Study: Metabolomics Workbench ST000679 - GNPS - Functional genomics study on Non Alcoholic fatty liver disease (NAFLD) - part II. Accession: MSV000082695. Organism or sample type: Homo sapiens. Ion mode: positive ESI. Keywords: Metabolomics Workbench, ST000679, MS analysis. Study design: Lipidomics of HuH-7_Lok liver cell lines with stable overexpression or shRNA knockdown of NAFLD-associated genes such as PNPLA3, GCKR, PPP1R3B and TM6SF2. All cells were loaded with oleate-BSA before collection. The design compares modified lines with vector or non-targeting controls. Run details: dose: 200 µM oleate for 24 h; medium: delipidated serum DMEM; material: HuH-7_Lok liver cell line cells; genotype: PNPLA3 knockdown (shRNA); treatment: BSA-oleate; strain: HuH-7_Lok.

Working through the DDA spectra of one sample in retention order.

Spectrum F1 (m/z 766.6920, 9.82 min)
467.409 | 690 C29H55O4+
493.425 | 819 C31H57O4+
495.440 | 1000 C31H59O4+
521.456 | 928 C33H61O4+
523.472 | 375 C33H63O4+
549.487 | 923 C35H65O4+
551.503 | 73 C35H67O4+
577.518 | 425 C37H69O4+
749.665 | 60 C47H89O6+ loss of NH3
766.691 | 650 C47H92NO6+ precursor
Assignment: Lipid: TG 44:1 (C47H88O6, [M+NH4]+). Only the total of carbons and double bonds is known.

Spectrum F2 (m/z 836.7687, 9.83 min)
88.113 | 448
313.275 | 60 C19H37O3+
523.471 | 500 C33H63O4+
549.483 | 326
551.501 | 1000 C35H67O4+
563.468 | 66
577.519 | 329 C37H69O4+
651.531 | 43
819.715 | 107
819.783 | 145
Assignment: Level 4: C52H102NO6+.

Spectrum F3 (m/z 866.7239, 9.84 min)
311.240 | 34
313.273 | 19 C19H37O3+
519.438 | 41 C33H59O4+
521.456 | 248 C33H61O4+
543.438 | 42 C35H59O4+
545.455 | 49 C35H61O4+
551.502 | 33 C35H67O4+
575.502 | 23 C37H67O4+
577.515 | 33
593.461 | 34
593.512 | 28 C37H69O5+
595.470 | 55 C39H63O4+
597.488 | 117 C39H65O4+
599.498 | 41
621.488 | 37 C41H65O4+
623.503 | 83 C41H67O4+
849.696 | 90 C55H93O6+ loss of NH3
866.724 | 1000 C55H96NO6+ precursor
Assignment: Lipid: TG 52:7 (C55H92O6, [M+NH4]+).

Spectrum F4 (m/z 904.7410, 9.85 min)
311.236 | 12 C22H31O+
559.471 | 148 C36H63O4+
575.503 | 15 C37H67O4+
577.519 | 18 C37H69O4+
589.521 | 14 C38H69O4+
595.474 | 14 C39H63O4+
601.517 | 19 C39H69O4+
603.537 | 103 C39H71O4+
604.533 | 18 C38H70NO4+
605.525 | 81
619.472 | 25 C41H63O4+
635.499 | 67
649.516 | 36 C43H69O4+
822.657 | 10 C52H88NO6+ loss of C6H10
887.705 | 19
887.749 | 17
887.789 | 11
904.752 | 1000
Assignment: Level 3: TG 55:9 | C58H94O6 | [M+NH4]+.

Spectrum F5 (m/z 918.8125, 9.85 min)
311.246 | 77
339.289 | 51 C21H39O3+
477.393 | 78 C30H53O4+
493.389 | 90 C30H53O5+
573.488 | 716 C37H65O4+
577.518 | 159 C37H69O4+
591.498 | 124 C37H67O5+
601.519 | 321 C39H69O4+
603.535 | 697 C39H71O4+
605.547 | 73 C39H73O4+
617.514 | 53 C39H69O5+
619.530 | 1000 C39H71O5+
621.487 | 197
631.565 | 88 C41H75O4+
647.504 | 187
649.521 | 80
883.774 | 200 C57H103O6+ loss of H2O + NH3
901.774 | 421
Assignment: The ion is C57H108NO7+. Likely class: Glycerolipids.

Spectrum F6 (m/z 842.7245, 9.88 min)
233.189 | 63 C16H25O+
311.257 | 112 C19H35O3+
339.289 | 77 C21H39O3+
519.439 | 287 C33H59O4+
521.455 | 199 C33H61O4+
543.439 | 247 C35H59O4+
545.454 | 531 C35H61O4+
547.471 | 146 C35H63O4+
571.469 | 508 C37H63O4+
573.484 | 1000 C37H65O4+
575.500 | 657 C37H67O4+
597.485 | 56 C39H65O4+
599.502 | 163 C39H67O4+
601.517 | 108 C39H69O4+
807.683 | 71 C53H91O5+ loss of H2O + NH3
825.693 | 319 C53H93O6+ loss of NH3
840.023 | 47
842.719 | 977 C53H96NO6+ precursor
Assignment: triacylglycerol; TG 50:5; C53H92O6; [M+NH4]+.

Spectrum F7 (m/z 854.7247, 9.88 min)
311.250 | 16
509.454 | 127 C32H61O4+
519.444 | 14
531.440 | 45 C34H59O4+
533.456 | 23 C34H61O4+
545.456 | 70 C35H61O4+
559.472 | 11 C36H63O4+
581.456 | 13 C38H61O4+
583.470 | 28 C38H63O4+
585.486 | 121 C38H65O4+
587.497 | 21
589.517 | 10 C38H69O4+
595.468 | 21
599.499 | 23
609.490 | 21 C40H65O4+
836.779 | 27
837.693 | 53 C54H93O6+ loss of NH3
854.721 | 1000 C54H96NO6+ precursor
Assignment: triacylglycerol; TG 51:6; C54H92O6; [M+NH4]+.

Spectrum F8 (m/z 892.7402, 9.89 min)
311.243 | 60
339.287 | 28
545.454 | 82 C35H61O4+
547.469 | 491 C35H63O4+
571.464 | 33
575.500 | 47 C37H67O4+
577.515 | 124
593.506 | 76
595.465 | 39
601.512 | 31
603.533 | 49 C39H71O4+
619.527 | 62 C39H71O5+
621.485 | 160 C41H65O4+
623.499 | 151
649.515 | 92 C43H69O4+
857.736 | 29
875.711 | 141 C57H95O6+ loss of NH3
892.737 | 1000 C57H98NO6+ precursor
Assignment: Lipid: TG 54:8 (C57H94O6, [M+NH4]+).

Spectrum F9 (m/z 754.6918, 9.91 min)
454.433 | 22
455.434 | 19
467.409 | 48 C29H55O4+
481.423 | 462 C30H57O4+
495.440 | 299 C31H59O4+
509.455 | 401 C32H61O4+
523.471 | 177 C33H63O4+
537.486 | 257 C34H65O4+
551.503 | 107 C35H67O4+
565.517 | 22 C36H69O4+
719.682 | 120
754.693 | 1000 C46H92NO6+ precursor
Assignment: The ion is C46H92NO6+. Likely class: Glycerolipids.

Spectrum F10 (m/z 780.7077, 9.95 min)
481.425 | 489 C30H57O4+
493.422 | 77
495.440 | 250 C31H59O4+
507.440 | 532 C32H59O4+
509.456 | 641 C32H61O4+
521.456 | 477 C33H61O4+
523.471 | 135 C33H63O4+
535.472 | 556 C34H63O4+
537.488 | 167 C34H65O4+
549.487 | 346 C35H65O4+
563.503 | 377 C36H67O4+
577.518 | 218 C37H69O4+
591.532 | 28 C38H71O4+
763.677 | 37 C48H91O6+ loss of NH3
780.706 | 1000 C48H94NO6+ precursor
Assignment: [M+NH4]+ of TG 45:1, C48H90O6 (rule-based lipid annotation).

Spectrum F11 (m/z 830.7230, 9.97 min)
507.440 | 47 C32H59O4+
521.457 | 47 C33H61O4+
531.440 | 97 C34H59O4+
533.455 | 77 C34H61O4+
545.456 | 103 C35H61O4+
547.470 | 27 C35H63O4+
557.452 | 38
559.471 | 141 C36H63O4+
561.486 | 524 C36H65O4+
563.501 | 104 C36H67O4+
571.469 | 34 C37H63O4+
573.487 | 119 C37H65O4+
575.502 | 155 C37H67O4+
587.499 | 31
813.694 | 58 C52H93O6+ loss of NH3
830.721 | 1000 C52H96NO6+ precursor
Assignment: Lipid: TG 49:4 (C52H92O6, [M+NH4]+).

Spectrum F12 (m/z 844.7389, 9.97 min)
263.236 | 85 C18H31O+
311.257 | 164 C19H35O3+
339.289 | 119 C21H39O3+
519.440 | 144 C33H59O4+
521.455 | 176 C33H61O4+
545.454 | 683 C35H61O4+
547.469 | 955 C35H63O4+
549.488 | 160 C35H65O4+
571.470 | 81 C37H63O4+
573.484 | 1000
575.499 | 791
599.501 | 182 C39H67O4+
601.516 | 545 C39H69O4+
603.532 | 205 C39H71O4+
627.533 | 81 C41H71O4+
809.700 | 115 C53H93O5+ loss of H2O + NH3
827.709 | 488 C53H95O6+ loss of NH3
844.735 | 891 C53H98NO6+ precursor
Assignment: [M+NH4]+ of TG 50:4, C53H94O6 (rule-based lipid annotation).
